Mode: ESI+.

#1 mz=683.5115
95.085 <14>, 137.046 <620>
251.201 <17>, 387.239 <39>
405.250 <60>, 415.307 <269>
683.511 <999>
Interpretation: Unassigned. RT = 559 s

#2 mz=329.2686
67.054 <363> <C5H7+>, 69.070 <507> <C5H9+>
71.085 <170> <C5H11+>, 79.054 <165> <C6H7+>
81.070 <619> <C6H9+>, 83.085 <565> <C6H11+>
85.101 <84> <C6H13+>, 93.070 <308> <C7H9+>
95.085 <528> <C7H11+>, 97.064 <249> <C6H9O+>
97.101 <444> <C7H13+>, 107.085 <341> <C8H11+>
109.101 <296> <C8H13+>, 111.080 <136> <C7H11O+>
111.117 <115> <C8H15+>, 121.101 <956> <C9H13+>
123.117 <287> <C9H15+>, 125.096 <94> <C8H13O+>
135.117 <792> <C10H15+>, 137.132 <207> <C10H17+>
139.111 <85> <C9H15O+>, 149.132 <343> <C11H17+>
163.148 <177> <C12H19+>, 219.210 <999> <C16H27+>
237.221 <785> <C16H29O+ (loss of C3H8O3)>, 255.232 <81> <C16H31O2+ (loss of C3H6O2)>
311.258 <494> <C19H35O3+ (loss of H2O)>, 329.268 <83> <precursor>
Interpretation: Composition C19H37O4+; not identified further. Class: Glycerolipids. RT = 589 s

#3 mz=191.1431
67.054 <95> <C5H7+>, 69.070 <49> <C5H9+>
71.049 <162> <C4H7O+>, 79.054 <68> <C6H7+>
81.070 <52> <C6H9+>, 91.054 <112> <C7H7+>
93.070 <162> <C7H9+ (loss of C6H10O)>, 95.049 <64> <C6H7O+ (loss of C7H12)>
95.085 <84> <C7H11+ (loss of C6H8O)>, 105.070 <179> <C8H9+ (loss of C5H10O)>
105.963 <189>, 107.085 <150> <C8H11+ (loss of C5H8O)>
109.065 <94> <C7H9O+ (loss of C6H10)>, 109.101 <84> <C8H13+ (loss of C5H6O)>
119.085 <74> <C9H11+ (loss of C4H8O)>, 121.065 <46> <C8H9O+ (loss of C5H10)>
121.101 <185> <C9H13+ (loss of C4H6O)>, 123.080 <498> <C8H11O+ (loss of C5H8)>
131.085 <261> <C10H11+ (loss of C3H8O)>, 133.101 <201> <C10H13+ (loss of C3H6O)>
135.080 <999> <C9H11O+ (loss of C4H8)>, 145.101 <95> <C11H13+ (loss of C2H6O)>
147.117 <81> <C11H15+ (loss of C2H4O)>, 149.096 <81> <C10H13O+ (loss of C3H6)>
149.132 <153> <C11H17+ (loss of C2H2O)>, 173.096 <49>
173.132 <186> <C13H17+ (loss of H2O)>, 191.143 <764> <precursor>
Interpretation: Composition C13H19O+; not identified further. RT = 578 s

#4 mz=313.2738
67.054 <56> <C5H7+>, 69.070 <71> <C5H9+>
71.085 <307> <C5H11+>, 81.070 <115> <C6H9+>
83.085 <100> <C6H11+>, 85.064 <7>
85.101 <204> <C6H13+>, 89.059 <27>
93.070 <9>, 95.085 <185> <C7H11+>
97.064 <7>, 97.101 <61> <C7H13+>
99.116 <7>, 103.075 <21> <C5H11O2+>
107.085 <8>, 109.101 <101> <C8H13+>
111.116 <14> <C8H15+>, 117.091 <9>
121.101 <8>, 123.116 <45> <C9H15+>
125.096 <7>, 135.117 <7>
137.132 <19> <C10H17+>, 151.148 <9>
221.226 <9>, 239.236 <39> <C16H31O+ (loss of C3H6O2)>
257.247 <75> <C16H33O2+ (loss of C3H4O)>, 313.273 <999> <precursor>
Interpretation: Composition C19H37O3+; not identified further. Class: Glycerolipids. RT = 571 s

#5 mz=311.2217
67.054 <285> <C5H7+>, 69.070 <518> <C5H9+>
71.085 <121> <C5H11+>, 79.054 <129> <C6H7+>
81.070 <471> <C6H9+>, 83.049 <98> <C5H7O+>
83.085 <395> <C6H11+>, 85.064 <88> <C5H9O+>
93.070 <248> <C7H9+>, 95.049 <81> <C6H7O+>
95.085 <440> <C7H11+>, 97.064 <100> <C6H9O+>
97.101 <250> <C7H13+>, 107.085 <219> <C8H11+>
109.101 <999> <C8H13+>, 111.080 <141> <C7H11O+>
119.085 <97> <C9H11+>, 121.101 <242> <C9H13+>
123.116 <98> <C9H15+>, 125.096 <161> <C8H13O+>
127.111 <199> <C8H15O+>, 133.101 <83> <C10H13+>
135.117 <219> <C10H15+>, 137.096 <173> <C9H13O+>
149.096 <77> <C10H13O+>, 163.111 <83> <C11H15O+>
275.200 <135> <C18H27O2+ (loss of 2 H2O)>, 293.211 <215> <C18H29O3+ (loss of H2O)>
Interpretation: Composition C18H31O4+; not identified further. RT = 558 s

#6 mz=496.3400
86.096 <91> <C5H12N+>, 104.107 <717> <C5H14NO+>
125.000 <32>, 184.073 <999> <C5H15NO4P+>
313.274 <37>, 478.329 <103> <C24H49NO6P+ (loss of H2O)>
496.339 <610> <precursor>
Interpretation: Level 3: LPC 16:0 | C24H50NO7P | [M+H]+. RT = 588 s

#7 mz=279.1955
57.070 <95> <C4H9+>, 67.054 <229> <C5H7+>
69.070 <132> <C5H9+>, 71.085 <334> <C5H11+>
79.054 <128> <C6H7+>, 81.033 <79> <C5H5O+>
81.070 <557> <C6H9+>, 83.085 <79> <C6H11+>
93.070 <147> <C7H9+>, 95.049 <305> <C6H7O+>
95.085 <268> <C7H11+>, 97.065 <90> <C6H9O+>
99.080 <272> <C6H11O+>, 105.070 <113> <C8H9+>
107.085 <126> <C8H11+>, 109.065 <104> <C7H9O+>
109.101 <162> <C8H13+>, 121.101 <120> <C9H13+>
123.080 <77> <C8H11O+>, 131.085 <141> <C10H11+>
135.080 <120> <C9H11O+>, 145.101 <89> <C11H13+>
149.096 <377> <C10H13O+>, 151.112 <999> <C10H15O+>
191.106 <79>, 219.174 <147>
247.169 <340>, 279.195 <308> <precursor>
Interpretation: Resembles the [M+H]+ spectrum of FA 18:3;O (m/z 295.2268); the precursor differs by -CH4. (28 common, 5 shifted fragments) Formula C17H26O3, [M+H]+. The formula is firmer than the structure. RT = 589 s

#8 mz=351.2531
67.054 <288> <C5H7+>, 69.070 <149> <C5H9+>
71.085 <996> <C5H11+>, 79.054 <249> <C6H7+>
81.070 <364> <C6H9+>, 83.085 <229> <C6H11+>
91.054 <211> <C7H7+>, 93.070 <380> <C7H9+>
95.085 <337> <C7H11+>, 99.080 <843> <C6H11O+>
105.070 <242> <C8H9+>, 107.085 <327> <C8H11+>
109.101 <229> <C8H13+>, 119.085 <240> <C9H11+>
121.101 <257> <C9H13+>, 133.101 <230> <C10H13+>
135.117 <287> <C10H15+>, 147.117 <273> <C11H15+>
149.132 <193> <C11H17+>, 151.112 <505> <C10H15O+>
161.132 <408> <C12H17+>, 163.112 <224> <C11H15O+>
179.143 <490> <C12H19O+>, 185.132 <141> <C14H17+>
241.195 <218>, 259.206 <288>
277.216 <999> <C18H29O2+ (loss of C3H6O2)>, 351.253 <958> <precursor>
Interpretation: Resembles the [M+H]+ spectrum of FA 18:3;O (m/z 295.2268); the precursor differs by +C3H4O. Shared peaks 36, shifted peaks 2. Likely C21H34O4, observed as [M+H]+. The link is tentative. RT = 582 s

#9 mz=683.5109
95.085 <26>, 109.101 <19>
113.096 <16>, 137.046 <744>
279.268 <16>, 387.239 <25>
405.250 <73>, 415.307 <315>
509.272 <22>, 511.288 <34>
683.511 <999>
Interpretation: Unassigned. RT = 566 s

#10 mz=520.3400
86.096 <80> <C5H12N+>, 89.059 <34>
95.085 <23>, 104.107 <764> <C5H14NO+>
125.000 <22>, 133.086 <61>
184.073 <999> <C5H15NO4P+>, 208.133 <23>
502.328 <101> <C26H49NO6P+ (loss of H2O)>, 503.306 <20>
520.339 <743> <precursor>
Interpretation: LPC 18:2, C26H50NO7P, [M+H]+; lysophosphatidylcholine by its class-specific fragments. RT = 573 s

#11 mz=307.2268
67.054 <277> <C5H7+>, 69.070 <205> <C5H9+>
79.054 <175> <C6H7+>, 81.070 <435> <C6H9+>
90.976 <318>, 93.070 <280> <C7H9+>
95.049 <231> <C6H7O+>, 95.085 <363> <C7H11+>
105.070 <187> <C8H9+>, 107.085 <260> <C8H11+>
109.065 <158> <C7H9O+>, 109.101 <201> <C8H13+>
119.085 <218> <C9H11+>, 121.101 <210> <C9H13+>
123.080 <216> <C8H11O+>, 131.085 <165> <C10H11+>
133.101 <175> <C10H13+>, 137.096 <227> <C9H13O+>
145.101 <176> <C11H13+>, 149.096 <176> <C10H13O+>
151.112 <291> <C10H15O+>, 159.117 <162> <C12H15+>
163.112 <182> <C11H15O+>, 191.106 <210> <C12H15O2+>
205.122 <270> <C13H17O2+>, 275.200 <551> <C18H27O2+ (loss of CH4O)>
289.180 <364>, 307.227 <999> <precursor>
Interpretation: Composition C19H31O3+; not identified further. RT = 577 s

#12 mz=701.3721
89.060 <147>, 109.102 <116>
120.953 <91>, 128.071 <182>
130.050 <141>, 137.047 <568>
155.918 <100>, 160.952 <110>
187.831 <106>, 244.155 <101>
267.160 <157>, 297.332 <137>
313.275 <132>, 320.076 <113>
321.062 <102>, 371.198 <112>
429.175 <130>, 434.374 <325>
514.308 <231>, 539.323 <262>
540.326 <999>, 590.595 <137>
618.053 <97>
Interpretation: No confident match or formula. RT = 567 s

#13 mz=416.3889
119.085 <52> <C9H11+>, 120.089 <22>
136.112 <905> <C9H14N+>, 416.388 <999> <precursor>
Interpretation: Ion C28H50NO+, likely [M+H]+ of C28H49NO; structure open. RT = 564 s.
Candidates for C28H49NO [M+H]+, with the chance of each: CCCCCCCCCCCCCCCCCCC(=O)Nc1ccc(CCC)cc1 (in silico) (14%) | none of these (86%)

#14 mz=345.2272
67.054 <63> <C5H7+>, 69.033 <33>
69.070 <38>, 79.054 <46> <C6H7+>
81.070 <83> <C6H9+>, 83.049 <37>
83.085 <163> <C6H11+>, 87.044 <40> <C4H7O2+>
93.070 <76> <C7H9+>, 95.085 <70> <C7H11+>
97.101 <530> <C7H13+>, 107.085 <208> <C8H11+>
109.101 <55> <C8H13+>, 111.080 <35>
121.101 <40> <C9H13+>, 125.096 <865> <C8H13O+>
135.080 <144> <C9H11O+>, 143.107 <43> <C8H15O2+>
153.091 <184> <C9H13O2+>, 157.122 <110> <C9H17O2+>
163.033 <54>, 165.127 <76> <C11H17O+>
171.101 <104> <C9H15O3+>, 185.117 <59> <C10H17O3+>
189.112 <189> <C9H17O4+>, 203.128 <999> <C10H19O4+>
241.116 <41>, 345.225 <36> <precursor>
Interpretation: Ion C18H33O6+, likely [M+H]+ of C18H32O6; structure open. RT = 567 s

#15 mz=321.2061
67.054 <137> <C5H7+>, 71.085 <102> <C5H11+>
79.054 <100> <C6H7+>, 81.070 <110> <C6H9+>
93.070 <123> <C7H9+>, 95.085 <86> <C7H11+>
97.065 <84> <C6H9O+>, 99.080 <81> <C6H11O+>
107.085 <182> <C8H11+>, 109.101 <148> <C8H13+>
119.085 <79> <C9H11+>, 121.065 <88> <C8H9O+>
125.096 <121> <C8H13O+>, 135.080 <121> <C9H11O+>
153.091 <75> <C9H13O2+>, 163.075 <569> <C10H11O2+>
171.101 <123> <C9H15O3+>, 179.106 <81> <C11H15O2+>
191.106 <709> <C12H15O2+>, 203.128 <76> <C10H19O4+>
205.122 <544> <C13H17O2+>, 207.101 <127> <C12H15O3+>
243.174 <105> <C17H23O+ (loss of C2H6O3)>, 261.185 <258> <C17H25O2+ (loss of C2H4O2)>
271.169 <142> <C18H23O2+ (loss of CH6O2)>, 289.180 <999> <C18H25O3+ (loss of CH4O)>
289.198 <150>, 321.205 <440> <precursor>
Interpretation: Composition C19H29O4+; not identified further. RT = 572 s

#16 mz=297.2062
57.070 <78> <C4H9+>, 67.054 <121> <C5H7+>
69.070 <135> <C5H9+>, 71.049 <199> <C4H7O+>
81.070 <351> <C6H9+>, 83.085 <107> <C6H11+>
85.028 <184> <C4H5O2+>, 91.054 <79> <C7H7+>
93.070 <156> <C7H9+>, 95.085 <288> <C7H11+>
99.080 <119> <C6H11O+>, 107.085 <124> <C8H11+>
109.065 <249> <C7H9O+>, 109.101 <166> <C8H13+>
111.080 <75> <C7H11O+>, 119.085 <92> <C9H11+>
121.101 <129> <C9H13+>, 123.080 <413> <C8H11O+>
127.075 <999> <C7H11O2+>, 133.101 <164> <C10H13+>
137.096 <144> <C9H13O+>, 149.096 <96> <C10H13O+>
159.117 <71> <C12H15+>, 163.112 <83> <C11H15O+>
177.127 <69> <C12H17O+>, 247.169 <274> <C16H23O2+ (loss of CH6O2)>
265.180 <400> <C16H25O3+ (loss of CH4O)>, 279.195 <114> <C17H27O3+ (loss of H2O)>
Interpretation: Best ion formula, uncertain: C17H29O4+. RT = 575 s

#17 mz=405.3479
69.070 <16> <C5H9+>, 81.070 <6>
83.085 <11>, 97.101 <9>
106.028 <9>, 109.101 <8>
121.101 <6>, 123.055 <290> <C6H7N2O+>
124.039 <38> <C6H6NO2+>, 125.042 <11>
125.107 <6>, 373.357 <70>
405.347 <999> <precursor>
Interpretation: C25H45N2O2+ fits the precursor and fragments; [M+H]+ of C25H44N2O2. Structure not assigned. RT = 560 s

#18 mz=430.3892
95.085 <27>, 144.065 <21>
150.128 <524> <C10H16N+>, 311.294 <999> <C20H39O2+>
Interpretation: Best ion formula, uncertain: C25H52NO4+. RT = 570 s

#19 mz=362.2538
67.054 <42> <C5H7+>, 69.033 <21>
69.070 <58> <C5H9+>, 79.021 <20>
79.054 <25>, 81.070 <51> <C6H9+>
83.085 <111> <C6H11+>, 93.070 <32>
95.085 <57> <C7H11+>, 97.101 <318> <C7H13+>
107.085 <120> <C8H11+>, 109.101 <53> <C8H13+>
125.096 <573> <C8H13O+>, 135.080 <96> <C9H11O+>
139.112 <25>, 143.106 <66> <C8H15O2+>
153.091 <144> <C9H13O2+>, 157.122 <100> <C9H17O2+>
171.101 <64> <C9H15O3+>, 185.117 <70> <C10H17O3+>
189.112 <202> <C9H17O4+>, 203.128 <999> <C10H19O4+>
217.143 <25>, 280.300 <70>
313.201 <24>, 344.222 <26>
345.227 <104> <C18H33O6+ (loss of NH3)>
Interpretation: Composition C18H36NO6+; not identified further. RT = 567 s

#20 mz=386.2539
67.054 <78> <C5H7+>, 81.070 <93> <C6H9+>
90.976 <137>, 95.085 <82> <C7H11+>
97.101 <103> <C7H13+>, 107.085 <104> <C8H11+>
109.065 <244> <C7H9O+>, 109.101 <999> <C8H13+>
110.068 <108>, 121.101 <98> <C9H13+>
123.080 <177> <C8H11O+>, 124.084 <87>
125.059 <76> <C7H9O2+>, 125.096 <132> <C8H13O+>
127.111 <647> <C8H15O+>, 135.080 <81> <C9H11O+>
155.106 <139> <C9H15O2+>, 173.117 <240> <C9H17O3+>
179.106 <175> <C11H15O2+>, 185.081 <99> <C9H13O4+>
186.084 <85>, 297.278 <85>
304.161 <91>, 308.194 <96>
336.189 <129>, 351.217 <132> <C20H31O5+ (loss of H2O + NH3)>
368.221 <117>, 369.227 <285> <C20H33O6+ (loss of NH3)>
Interpretation: Ion C20H36NO6+, likely [M+NH4]+ of C20H32O6; structure open. RT = 561 s

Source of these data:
Mass spectrometer: Orbitrap Fusion Lumos
Sample: method: positive mode, MS2, Orbitrap Fusion Lumos; material: algal extract
Data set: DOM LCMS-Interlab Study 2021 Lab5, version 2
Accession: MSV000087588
